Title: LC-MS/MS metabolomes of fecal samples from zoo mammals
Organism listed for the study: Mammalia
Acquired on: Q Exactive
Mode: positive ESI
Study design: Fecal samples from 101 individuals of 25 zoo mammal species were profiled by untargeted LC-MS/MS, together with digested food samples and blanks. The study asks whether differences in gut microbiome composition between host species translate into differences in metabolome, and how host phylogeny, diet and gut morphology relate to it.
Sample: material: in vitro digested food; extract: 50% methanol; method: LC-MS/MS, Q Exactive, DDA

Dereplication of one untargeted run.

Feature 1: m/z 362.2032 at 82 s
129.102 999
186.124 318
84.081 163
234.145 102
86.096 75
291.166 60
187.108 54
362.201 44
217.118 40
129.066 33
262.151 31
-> Ion C14H28N5O6+, likely [M+H]+ of C14H27N5O6; structure open. Likely class: Polypeptides.
Peak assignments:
362.201 C14H28N5O6+ (precursor)
291.166 C11H23N4O5+ (loss of C3H5NO)
234.145 C9H20N3O4+ (loss of C5H8N2O2)
217.118 C9H17N2O4+ (loss of C5H11N3O2)
187.108 C8H15N2O3+ (loss of C6H13N3O3)
186.124 C8H16N3O2+ (loss of C6H12N2O4)
129.102 C6H13N2O+
86.096 C5H12N+
84.081 C5H10N+
Possible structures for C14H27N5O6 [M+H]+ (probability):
CC(N)C(=O)NCC(=O)NC(CCCCN)C(=O)NC(CO)C(=O)O (in silico), p=14%
something else, p=86%

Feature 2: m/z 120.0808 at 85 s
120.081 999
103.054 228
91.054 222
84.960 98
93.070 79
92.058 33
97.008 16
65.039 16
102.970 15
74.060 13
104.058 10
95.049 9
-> Composition C8H10N+; not identified further.
Peak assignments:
120.081 C8H10N+ (precursor)
103.054 C8H7+ (loss of NH3)
93.070 C7H9+ (loss of HCN)
91.054 C7H7+ (loss of CH3N)
65.039 C5H5+ (loss of C3H5N)

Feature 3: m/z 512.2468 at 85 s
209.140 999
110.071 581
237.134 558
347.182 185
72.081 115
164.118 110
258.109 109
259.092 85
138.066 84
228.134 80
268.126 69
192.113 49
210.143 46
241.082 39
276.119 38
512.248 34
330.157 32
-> Ion C21H34N7O8+, likely [M+H]+ of C21H33N7O8; structure open. Likely class: Polypeptides.
Peak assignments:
512.248 C21H34N7O8+ (precursor)
259.092 C10H15N2O6+
258.109 C10H16N3O5+
237.134 C11H17N4O2+
228.134 C10H18N3O3+
209.140 C10H17N4O+
192.113 C10H14N3O+
164.118 C9H14N3+
138.066 C6H8N3O+
110.071 C5H8N3+
72.081 C4H10N+
Possible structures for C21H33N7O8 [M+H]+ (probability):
CC(C)C(NC(=O)C(N)Cc1cnc[nH]1)C(=O)NC(CCC(N)=O)C(=O)NC(CCC(=O)O)C(=O)O (in silico), p=22%
something else, p=78%

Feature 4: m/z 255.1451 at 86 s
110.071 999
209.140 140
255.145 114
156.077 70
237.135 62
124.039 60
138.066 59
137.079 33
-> Composition C11H19N4O3+; not identified further. Likely class: Carboxylic acids and derivatives.
Peak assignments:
255.145 C11H19N4O3+ (precursor)
237.135 C11H17N4O2+ (loss of H2O)
209.140 C10H17N4O+ (loss of CH2O2)
156.077 C6H10N3O2+ (loss of C5H9NO)
138.066 C6H8N3O+ (loss of C5H11NO2)
124.039 C6H6NO2+ (loss of C5H13N3O)
110.071 C5H8N3+ (loss of C6H11NO3)

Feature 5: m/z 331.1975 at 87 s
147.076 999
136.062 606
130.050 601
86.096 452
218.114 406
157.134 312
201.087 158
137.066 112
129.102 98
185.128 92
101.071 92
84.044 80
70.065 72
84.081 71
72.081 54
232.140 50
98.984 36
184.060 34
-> Ion C14H27N4O5+, likely [M+H]+ of C14H26N4O5; structure open. Likely class: Polypeptides.
Peak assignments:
218.114 C8H16N3O4+ (loss of C6H11NO)
201.087 C8H13N2O4+ (loss of C6H14N2O)
185.128 C9H17N2O2+ (loss of C5H10N2O3)
157.134 C8H17N2O+ (loss of C6H10N2O4)
147.076 C5H11N2O3+ (loss of C9H16N2O2)
130.050 C5H8NO3+
129.102 C6H13N2O+
101.071 C4H9N2O+
86.096 C5H12N+
84.081 C5H10N+
84.044 C4H6NO+
72.081 C4H10N+
70.065 C4H8N+
Possible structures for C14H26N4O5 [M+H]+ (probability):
Ala-Leu-Gln, CC(C)CC(NC(=O)C(C)N)C(=O)NC(CCC(N)=O)C(=O)O, p=25%
Ala-Ile-Gln, CCC(C)C(NC(=O)C(C)N)C(=O)NC(CCC(N)=O)C(=O)O, p=11%
something else, p=64%

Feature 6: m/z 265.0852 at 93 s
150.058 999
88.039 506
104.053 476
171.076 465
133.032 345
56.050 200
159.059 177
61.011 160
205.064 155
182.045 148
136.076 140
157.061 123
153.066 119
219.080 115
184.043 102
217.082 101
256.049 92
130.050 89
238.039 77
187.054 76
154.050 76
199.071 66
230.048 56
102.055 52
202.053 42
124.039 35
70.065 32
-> Ion C9H17N2O5S+, likely [M+H]+ of C9H16N2O5S; structure open. Likely class: Carboxylic acids and derivatives.
Peak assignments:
230.048 C9H12NO4S+ (loss of H2O + NH3)
219.080 C8H15N2O3S+ (loss of CH2O2)
217.082 C8H13N2O5+ (loss of CH4S)
205.064 C7H13N2O3S+ (loss of C2H4O2)
202.053 C8H12NO3S+ (loss of CH5NO2)
199.071 C8H11N2O4+ (loss of CH6OS)
187.054 C7H11N2O2S+ (loss of C2H6O3)
184.043 C8H10NO2S+ (loss of CH7NO3)
182.045 C8H8NO4+ (loss of CH9NOS)
171.076 C7H11N2O3+ (loss of C2H6O2S)
159.059 C6H11N2OS+ (loss of C3H6O4)
157.061 C6H9N2O3+ (loss of C3H8O2S)
154.050 C7H8NO3+ (loss of C2H9NO2S)
153.066 C7H9N2O2+ (loss of C2H8O3S)
150.058 C5H12NO2S+ (loss of C4H5NO3)
136.076 C8H10NO+ (loss of CH7NO4S)
133.032 C5H9O2S+ (loss of C4H8N2O3)
130.050 C5H8NO3+ (loss of C4H9NO2S)
104.053 C4H10NS+ (loss of C5H7NO5)
102.055 C4H8NO2+ (loss of C5H9NO3S)
88.039 C3H6NO2+ (loss of C6H11NO3S)
61.011 C2H5S+
56.050 C3H6N+
Possible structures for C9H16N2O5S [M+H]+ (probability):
Asp-Met, CSCCC(NC(=O)C(N)CC(=O)O)C(=O)O, p=47%
something else, p=53%

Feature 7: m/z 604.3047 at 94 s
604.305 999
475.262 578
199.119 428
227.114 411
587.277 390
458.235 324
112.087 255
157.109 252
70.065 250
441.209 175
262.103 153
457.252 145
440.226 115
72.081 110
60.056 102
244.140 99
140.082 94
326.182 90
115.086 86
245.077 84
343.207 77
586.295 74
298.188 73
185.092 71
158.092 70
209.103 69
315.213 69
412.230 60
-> Ion C23H42N9O10+, likely [M+H]+ of C23H41N9O10; structure open.
Peak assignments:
604.305 C23H42N9O10+ (precursor)
587.277 C23H39N8O10+ (loss of NH3)
586.295 C23H40N9O9+ (loss of H2O)
475.262 C18H35N8O7+ (loss of C5H7NO3)
458.235 C18H32N7O7+ (loss of C5H10N2O3)
441.209 C18H29N6O7+ (loss of C5H13N3O3)
440.226 C18H30N7O6+ (loss of C5H12N2O4)
343.207 C13H31N2O8+
326.182 C14H24N5O4+
315.213 C13H27N6O3+
298.188 C13H24N5O3+
262.103 C9H16N3O6+
245.077 C9H13N2O6+
244.140 C9H18N5O3+
227.114 C9H15N4O3+
209.103 C9H13N4O2+
199.119 C8H15N4O2+
185.092 C8H13N2O3+
158.092 C6H12N3O2+
157.109 C6H13N4O+
140.082 C6H10N3O+
115.086 C5H11N2O+
112.087 C5H10N3+
72.081 C4H10N+
70.065 C4H8N+
Possible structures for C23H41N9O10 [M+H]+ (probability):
CC(C)C(NC(=O)C(CO)NC(=O)C(N)CCCNC(=N)N)C(=O)NC(CC(N)=O)C(=O)NC(CCC(=O)O)C(=O)O (in silico), p=20%
something else, p=80%

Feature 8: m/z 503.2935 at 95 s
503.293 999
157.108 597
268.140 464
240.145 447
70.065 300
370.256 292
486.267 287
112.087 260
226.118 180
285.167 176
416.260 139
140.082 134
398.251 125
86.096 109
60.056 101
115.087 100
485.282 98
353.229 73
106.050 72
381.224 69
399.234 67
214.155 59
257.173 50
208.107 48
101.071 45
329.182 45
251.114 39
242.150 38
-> Ion C20H39N8O7+, likely [M+H]+ of C20H38N8O7; structure open.
Peak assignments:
503.293 C20H39N8O7+ (precursor)
486.267 C20H36N7O7+ (loss of NH3)
485.282 C20H37N8O6+ (loss of H2O)
398.251 C17H32N7O4+ (loss of C3H7NO3)
381.224 C17H29N6O4+ (loss of C3H10N2O3)
329.182 C14H25N4O5+ (loss of C6H14N4O2)
285.167 C11H21N6O3+
268.140 C11H18N5O3+
257.173 C10H21N6O2+
251.114 C11H15N4O3+
240.145 C10H18N5O2+
226.118 C10H16N3O3+
214.155 C10H20N3O2+
208.107 C10H14N3O2+
157.108 C6H13N4O+
140.082 C6H10N3O+
115.087 C5H11N2O+
112.087 C5H10N3+
106.050 C3H8NO3+
101.071 C4H9N2O+
86.096 C5H12N+
70.065 C4H8N+

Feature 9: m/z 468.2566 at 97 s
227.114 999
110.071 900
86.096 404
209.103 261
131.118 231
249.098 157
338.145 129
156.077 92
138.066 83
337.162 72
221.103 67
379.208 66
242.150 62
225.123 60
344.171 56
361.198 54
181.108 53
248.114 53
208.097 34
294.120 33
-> Ion C20H34N7O6+, likely [M+H]+ of C20H33N7O6; structure open. Likely class: Polypeptides.
Peak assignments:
379.208 C17H27N6O4+ (loss of C3H7NO2)
361.198 C17H25N6O3+ (loss of C3H9NO3)
344.171 C17H22N5O3+ (loss of C3H12N2O3)
338.145 C14H20N5O5+ (loss of C6H14N2O)
337.162 C14H21N6O4+ (loss of C6H13NO2)
249.098 C11H13N4O3+
248.114 C11H14N5O2+
242.150 C11H20N3O3+
227.114 C9H15N4O3+
225.123 C11H17N2O3+
221.103 C10H13N4O2+
209.103 C9H13N4O2+
181.108 C8H13N4O+
156.077 C6H10N3O2+
138.066 C6H8N3O+
131.118 C6H15N2O+
110.071 C5H8N3+
86.096 C5H12N+
Possible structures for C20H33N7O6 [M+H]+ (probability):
CC(C)CC(N)C(=O)NC(CCC(N)=O)C(=O)NC(Cc1cnc[nH]1)C(=O)NC(C)C(=O)O (in silico), p=6%
CCC(C)C(N)C(=O)NC(CCC(N)=O)C(=O)NC(Cc1cnc[nH]1)C(=O)NC(C)C(=O)O (in silico), p=5%
something else, p=89%

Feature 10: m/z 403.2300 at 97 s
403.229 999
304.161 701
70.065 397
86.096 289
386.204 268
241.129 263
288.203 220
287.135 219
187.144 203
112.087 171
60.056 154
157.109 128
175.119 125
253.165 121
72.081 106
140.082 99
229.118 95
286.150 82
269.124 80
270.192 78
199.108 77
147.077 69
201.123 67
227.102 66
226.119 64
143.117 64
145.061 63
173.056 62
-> Ion C16H31N6O6+, likely [M+H]+ of C16H30N6O6; structure open.
Peak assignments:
403.229 C16H31N6O6+ (precursor)
386.204 C16H28N5O6+ (loss of NH3)
304.161 C11H22N5O5+ (loss of C5H9NO)
288.203 C12H26N5O3+ (loss of C4H5NO3)
287.135 C11H19N4O5+ (loss of C5H12N2O)
270.192 C12H24N5O2+ (loss of C4H7NO4)
269.124 C11H17N4O4+ (loss of C5H14N2O2)
241.129 C10H17N4O3+ (loss of C6H14N2O3)
229.118 C10H17N2O4+ (loss of C6H14N4O2)
227.102 C10H15N2O4+ (loss of C6H16N4O2)
226.119 C10H16N3O3+ (loss of C6H15N3O3)
201.123 C9H17N2O3+
199.108 C9H15N2O3+
187.144 C9H19N2O2+
175.119 C6H15N4O2+
173.056 C6H9N2O4+
157.109 C6H13N4O+
147.077 C5H11N2O3+
145.061 C5H9N2O3+
143.117 C7H15N2O+
140.082 C6H10N3O+
112.087 C5H10N3+
86.096 C5H12N+
72.081 C4H10N+
70.065 C4H8N+

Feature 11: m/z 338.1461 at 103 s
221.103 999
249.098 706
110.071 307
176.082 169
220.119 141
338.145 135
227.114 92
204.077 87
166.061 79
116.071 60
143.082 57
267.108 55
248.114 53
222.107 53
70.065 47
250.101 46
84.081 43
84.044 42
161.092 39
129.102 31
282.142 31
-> Composition C14H20N5O5+; not identified further. Likely class: Polypeptides.
Peak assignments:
338.145 C14H20N5O5+ (precursor)
267.108 C11H15N4O4+ (loss of C3H5NO)
249.098 C11H13N4O3+ (loss of C3H7NO2)
248.114 C11H14N5O2+ (loss of C3H6O3)
227.114 C9H15N4O3+ (loss of C5H5NO2)
221.103 C10H13N4O2+ (loss of C4H7NO3)
220.119 C10H14N5O+ (loss of C4H6O4)
204.077 C10H10N3O2+ (loss of C4H10N2O3)
176.082 C9H10N3O+ (loss of C5H10N2O4)
166.061 C7H8N3O2+ (loss of C7H12N2O3)
143.082 C6H11N2O2+ (loss of C8H9N3O3)
116.071 C5H10NO2+
110.071 C5H8N3+
84.081 C5H10N+
84.044 C4H6NO+
70.065 C4H8N+

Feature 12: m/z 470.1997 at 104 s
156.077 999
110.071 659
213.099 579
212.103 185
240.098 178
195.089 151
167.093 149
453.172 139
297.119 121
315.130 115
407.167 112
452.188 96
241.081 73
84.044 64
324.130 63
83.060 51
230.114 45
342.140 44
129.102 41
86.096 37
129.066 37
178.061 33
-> Ion C18H28N7O8+, likely [M+H]+ of C18H27N7O8; structure open. Likely class: Polypeptides.
Peak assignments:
453.172 C18H25N6O8+ (loss of NH3)
452.188 C18H26N7O7+ (loss of H2O)
407.167 C17H23N6O6+ (loss of CH5NO2)
324.130 C13H18N5O5+ (loss of C5H10N2O3)
315.130 C12H19N4O6+ (loss of C6H9N3O2)
297.119 C12H17N4O5+ (loss of C6H11N3O3)
241.081 C10H13N2O5+
240.098 C10H14N3O4+
230.114 C9H16N3O4+
213.099 C8H13N4O3+
212.103 C9H14N3O3+
195.089 C10H13NO3+•
167.093 C7H11N4O+
156.077 C6H10N3O2+
129.102 C6H13N2O+
110.071 C5H8N3+
84.044 C4H6NO+
83.060 C4H7N2+
Possible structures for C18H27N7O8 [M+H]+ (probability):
NC(=O)CCC(N)C(=O)NC(CCC(=O)O)C(=O)NCC(=O)NC(Cc1cnc[nH]1)C(=O)O (in silico), p=20%
something else, p=80%
